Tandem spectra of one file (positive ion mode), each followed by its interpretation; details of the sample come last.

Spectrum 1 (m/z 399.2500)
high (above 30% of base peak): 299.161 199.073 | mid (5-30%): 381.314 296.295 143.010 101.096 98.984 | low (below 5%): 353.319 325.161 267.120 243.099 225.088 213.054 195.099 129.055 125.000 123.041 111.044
C18H39O7P, [M+H]+: Tri(butoxyethyl)phosphate or an isomer (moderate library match). CCCCOCCOP(=O)(OCCOCCCC)OCCOCCCC. Class: Organic acids and derivatives / Organic phosphoric acids and derivatives. Retention 30.0 min.
Peak assignments: m/z 299.161 C12H28O6P+ | m/z 243.099 C8H20O6P+ | m/z 225.088 C8H18O5P+ | m/z 199.073 C6H16O5P+ | m/z 143.010 C2H8O5P+ | m/z 125.000 C2H6O4P+ | m/z 101.096 C6H13O+ | m/z 98.984 H4O4P+

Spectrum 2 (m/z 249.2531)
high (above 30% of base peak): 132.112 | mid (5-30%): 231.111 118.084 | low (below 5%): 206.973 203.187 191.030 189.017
Unknown. Retention 26.1 min.

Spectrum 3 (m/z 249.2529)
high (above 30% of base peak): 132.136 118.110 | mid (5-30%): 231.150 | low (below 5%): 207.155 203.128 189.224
No annotation. Retention 26.9 min.

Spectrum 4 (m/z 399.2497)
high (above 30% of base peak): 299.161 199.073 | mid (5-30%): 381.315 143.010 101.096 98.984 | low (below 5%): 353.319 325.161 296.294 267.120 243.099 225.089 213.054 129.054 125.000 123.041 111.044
Formula C18H39O7P, ion [M+H]+. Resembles Tri(butoxyethyl)phosphate (CCCCOCCOP(=O)(OCCOCCCC)OCCOCCCC) but not peak for peak; possibly an isomer. Belongs to Organic phosphoric acids and derivatives. Retention 29.8 min.
Peak assignments: m/z 299.161 C12H28O6P+ | m/z 243.099 C8H20O6P+ | m/z 225.089 C8H18O5P+ | m/z 199.073 C6H16O5P+ | m/z 143.010 C2H8O5P+ | m/z 125.000 C2H6O4P+ | m/z 101.096 C6H13O+ | m/z 98.984 H4O4P+

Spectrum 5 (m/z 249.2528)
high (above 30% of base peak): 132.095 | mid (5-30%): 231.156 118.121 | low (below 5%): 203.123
Unassigned. Retention 28.9 min.

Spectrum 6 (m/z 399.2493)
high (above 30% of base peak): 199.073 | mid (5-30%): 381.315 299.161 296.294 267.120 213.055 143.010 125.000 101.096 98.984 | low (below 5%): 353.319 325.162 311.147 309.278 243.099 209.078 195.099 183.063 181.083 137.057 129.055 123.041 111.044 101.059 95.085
[M+H]+ of C18H39O7P. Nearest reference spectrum Tri(butoxyethyl)phosphate, CCCCOCCOP(=O)(OCCOCCCC)OCCOCCCC; the fit is partial, so an isomer is as likely. Class: Organic acids and derivatives > Organic phosphoric acids and derivatives. Retention 29.2 min.
Peak assignments: m/z 299.161 C12H28O6P+ | m/z 243.099 C8H20O6P+ | m/z 199.073 C6H16O5P+ | m/z 143.010 C2H8O5P+ | m/z 125.000 C2H6O4P+ | m/z 101.096 C6H13O+ | m/z 98.984 H4O4P+

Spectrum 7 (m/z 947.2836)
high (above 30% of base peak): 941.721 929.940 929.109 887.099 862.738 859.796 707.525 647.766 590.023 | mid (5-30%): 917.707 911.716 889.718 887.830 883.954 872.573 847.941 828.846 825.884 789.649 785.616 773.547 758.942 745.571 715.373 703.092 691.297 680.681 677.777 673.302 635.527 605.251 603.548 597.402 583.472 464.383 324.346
No annotation. Retention 24.2 min.

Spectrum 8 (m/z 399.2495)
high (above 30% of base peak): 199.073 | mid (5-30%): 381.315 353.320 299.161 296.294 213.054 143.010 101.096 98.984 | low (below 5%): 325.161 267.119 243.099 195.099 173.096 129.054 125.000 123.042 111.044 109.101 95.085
[M+H]+ of C18H39O7P. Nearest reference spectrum Tri(butoxyethyl)phosphate, CCCCOCCOP(=O)(OCCOCCCC)OCCOCCCC; the fit is partial, so an isomer is as likely. Belongs to Organic acids and derivatives > Organic phosphoric acids and derivatives. Retention 26.9 min.
Peak assignments: m/z 299.161 C12H28O6P+ | m/z 243.099 C8H20O6P+ | m/z 199.073 C6H16O5P+ | m/z 143.010 C2H8O5P+ | m/z 125.000 C2H6O4P+ | m/z 101.096 C6H13O+ | m/z 98.984 H4O4P+

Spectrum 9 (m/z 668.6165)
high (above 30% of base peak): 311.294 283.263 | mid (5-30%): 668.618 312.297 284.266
Best ion formula, uncertain: C41H82NO5+. Retention 23.9 min.
Peak assignments: m/z 668.618 C41H82NO5+ (precursor) | m/z 311.294 C20H39O2+ | m/z 283.263 C18H35O2+

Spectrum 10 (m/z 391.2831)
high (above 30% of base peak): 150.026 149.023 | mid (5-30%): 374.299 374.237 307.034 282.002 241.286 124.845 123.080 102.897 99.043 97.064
Composition C24H39O4+; not identified further. Class: Benzene and substituted derivatives. Retention 30.0 min.
Peak assignments: m/z 149.023 C8H5O3+ | m/z 123.080 C8H11O+ | m/z 99.043 C5H7O2+ | m/z 97.064 C6H9O+
Chance of each structure for C24H38O4 [M+H]+: Di-n-2-propylpentylphthalate, CCCC(CCC)COC(=O)c1ccccc1C(=O)OCC(CCC)CCC (5%) | Dioctyl Phthalate, CCCCCCCCOC(=O)c1ccccc1C(=O)OCCCCCCCC (4%) | Diisooctyl phthalate, CC(C)CCCCCOC(=O)c1ccccc1C(=O)OCCCCCC(C)C (4%) | something else (87%)

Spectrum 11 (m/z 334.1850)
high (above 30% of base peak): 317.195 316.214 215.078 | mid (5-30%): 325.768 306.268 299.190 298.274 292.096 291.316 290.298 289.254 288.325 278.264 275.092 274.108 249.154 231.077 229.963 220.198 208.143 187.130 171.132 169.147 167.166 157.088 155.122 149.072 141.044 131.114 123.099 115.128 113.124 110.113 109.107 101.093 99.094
No annotation. Retention 25.4 min.

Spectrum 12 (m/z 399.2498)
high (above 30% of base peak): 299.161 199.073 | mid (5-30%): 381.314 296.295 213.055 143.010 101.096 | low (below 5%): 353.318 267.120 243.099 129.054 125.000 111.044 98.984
[M+H]+ of C18H39O7P. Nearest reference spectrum Tri(butoxyethyl)phosphate, CCCCOCCOP(=O)(OCCOCCCC)OCCOCCCC; the fit is partial, so an isomer is as likely. Belongs to Organic acids and derivatives / Organic phosphoric acids and derivatives. Retention 27.1 min.
Peak assignments: m/z 299.161 C12H28O6P+ | m/z 243.099 C8H20O6P+ | m/z 199.073 C6H16O5P+ | m/z 143.010 C2H8O5P+ | m/z 125.000 C2H6O4P+ | m/z 101.096 C6H13O+ | m/z 98.984 H4O4P+

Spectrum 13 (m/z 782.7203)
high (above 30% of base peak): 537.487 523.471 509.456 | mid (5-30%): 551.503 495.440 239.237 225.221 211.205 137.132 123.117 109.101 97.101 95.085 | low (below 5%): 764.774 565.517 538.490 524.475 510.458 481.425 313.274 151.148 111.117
triacylglycerol; TG 45:0; C48H92O6; [M+NH4]+. Sum composition; the individual chains are not resolved. Retention 27.5 min.
Peak assignments: m/z 565.517 C36H69O4+ | m/z 551.503 C35H67O4+ | m/z 537.487 C34H65O4+ | m/z 523.471 C33H63O4+ | m/z 509.456 C32H61O4+ | m/z 495.440 C31H59O4+ | m/z 239.237 C16H31O+ | m/z 225.221 C15H29O+ | m/z 211.205 C14H27O+ | m/z 137.132 C10H17+ | m/z 123.117 C9H15+ | m/z 111.117 C8H15+ | m/z 109.101 C8H13+ | m/z 97.101 C7H13+ | m/z 95.085 C7H11+

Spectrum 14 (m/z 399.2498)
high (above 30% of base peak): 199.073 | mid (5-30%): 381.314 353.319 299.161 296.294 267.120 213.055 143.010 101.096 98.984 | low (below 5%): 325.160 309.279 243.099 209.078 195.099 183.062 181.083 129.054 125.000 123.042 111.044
[M+H]+ of C18H39O7P. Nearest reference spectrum Tri(butoxyethyl)phosphate, O(CCOCCCC)P(=O)(OCCOCCCC)OCCOCCCC; the fit is partial, so an isomer is as likely. Belongs to Organic acids and derivatives / Organic phosphoric acids and derivatives. Retention 29.1 min.
Peak assignments: m/z 299.161 C12H28O6P+ | m/z 243.099 C8H20O6P+ | m/z 199.073 C6H16O5P+ | m/z 143.010 C2H8O5P+ | m/z 125.000 C2H6O4P+ | m/z 101.096 C6H13O+ | m/z 98.984 H4O4P+

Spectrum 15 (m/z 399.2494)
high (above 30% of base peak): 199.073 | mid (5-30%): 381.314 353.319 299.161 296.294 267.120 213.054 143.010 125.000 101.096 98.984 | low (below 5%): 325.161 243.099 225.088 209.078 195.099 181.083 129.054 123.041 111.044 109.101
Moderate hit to Tri(butoxyethyl)phosphate, CCCCOCCOP(=O)(OCCOCCCC)OCCOCCCC; C18H39O7P as [M+H]+. The formula is firmer than the structure. Belongs to Organic acids and derivatives / Organic phosphoric acids and derivatives. Retention 30.3 min.
Peak assignments: m/z 299.161 C12H28O6P+ | m/z 243.099 C8H20O6P+ | m/z 225.088 C8H18O5P+ | m/z 199.073 C6H16O5P+ | m/z 143.010 C2H8O5P+ | m/z 125.000 C2H6O4P+ | m/z 101.096 C6H13O+ | m/z 98.984 H4O4P+

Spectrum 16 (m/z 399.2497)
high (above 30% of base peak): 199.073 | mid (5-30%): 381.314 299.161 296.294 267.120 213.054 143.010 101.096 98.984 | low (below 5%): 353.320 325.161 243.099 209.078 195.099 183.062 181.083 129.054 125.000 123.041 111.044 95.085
[M+H]+ of C18H39O7P. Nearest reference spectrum Tri(butoxyethyl)phosphate, CCCCOCCOP(=O)(OCCOCCCC)OCCOCCCC; the fit is partial, so an isomer is as likely. Compound class: Organic acids and derivatives > Organic phosphoric acids and derivatives. Retention 30.5 min.
Peak assignments: m/z 299.161 C12H28O6P+ | m/z 243.099 C8H20O6P+ | m/z 199.073 C6H16O5P+ | m/z 143.010 C2H8O5P+ | m/z 125.000 C2H6O4P+ | m/z 101.096 C6H13O+ | m/z 98.984 H4O4P+

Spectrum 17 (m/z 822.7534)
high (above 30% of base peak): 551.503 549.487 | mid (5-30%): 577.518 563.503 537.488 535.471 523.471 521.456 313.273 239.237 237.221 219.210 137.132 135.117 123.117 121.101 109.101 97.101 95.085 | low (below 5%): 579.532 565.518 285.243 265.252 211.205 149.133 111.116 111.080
Level 3: TG 48:1 | C51H96O6 | [M+NH4]+. Only the total of carbons and double bonds is known. Retention 27.8 min.
Peak assignments: m/z 577.518 C37H69O4+ | m/z 563.503 C36H67O4+ | m/z 551.503 C35H67O4+ | m/z 549.487 C35H65O4+ | m/z 537.488 C34H65O4+ | m/z 535.471 C34H63O4+ | m/z 523.471 C33H63O4+ | m/z 521.456 C33H61O4+ | m/z 313.273 C19H37O3+ | m/z 239.237 C16H31O+ | m/z 237.221 C16H29O+ | m/z 219.210 C16H27+ | m/z 137.132 C10H17+ | m/z 135.117 C10H15+ | m/z 123.117 C9H15+ | m/z 121.101 C9H13+ | m/z 109.101 C8H13+ | m/z 97.101 C7H13+ | m/z 95.085 C7H11+

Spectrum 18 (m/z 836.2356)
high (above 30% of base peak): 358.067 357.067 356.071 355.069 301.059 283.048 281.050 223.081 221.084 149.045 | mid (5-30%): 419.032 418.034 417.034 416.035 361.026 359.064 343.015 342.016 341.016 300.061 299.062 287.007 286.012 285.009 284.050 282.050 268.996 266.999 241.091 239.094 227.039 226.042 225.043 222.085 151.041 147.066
No confident match or formula. Retention 23.6 min.

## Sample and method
Instrument: LTQ Velos ETD
Study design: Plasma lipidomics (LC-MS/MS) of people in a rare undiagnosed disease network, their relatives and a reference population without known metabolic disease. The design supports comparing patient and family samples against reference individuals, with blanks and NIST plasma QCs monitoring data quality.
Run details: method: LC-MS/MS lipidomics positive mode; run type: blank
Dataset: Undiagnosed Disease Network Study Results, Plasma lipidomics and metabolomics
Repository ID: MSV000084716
